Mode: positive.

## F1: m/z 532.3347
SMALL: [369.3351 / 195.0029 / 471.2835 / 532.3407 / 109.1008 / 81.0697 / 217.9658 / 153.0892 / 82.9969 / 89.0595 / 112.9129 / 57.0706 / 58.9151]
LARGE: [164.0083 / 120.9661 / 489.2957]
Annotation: Lipid PE O-20:0 (C25H52NO7P, [M+Na]+); chains and positions are not fixed. tR 7.4 min.
Peak formulas, by exact mass: 57.0706 C4H9+; 81.0697 C6H9+; 109.1008 C8H13+; 153.0892 C7H14NaO2+; 164.0083 C2H8NNaO4P+; 195.0029 C3H9NaO6P+; 369.3351 C23H45O3+; 471.2835 C23H45NaO6P+ (loss of C2H7NO); 489.2957 C23H47NaO7P+ (loss of C2H5N); 532.3407 C25H52NNaO7P+ precursor

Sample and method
Sample origin: Homo sapiens
MS platform: Q Exactive
This injection: time: visit 1; material: stool; extract: ethanol-water (9:1); method: C18 reverse phase, positive mode, Q Exactive; treatment: sleep restriction/sleep loss
Study: ONR Primary - Stool
Tags: metabolomics, GNPS, Humans, Sleep
Repository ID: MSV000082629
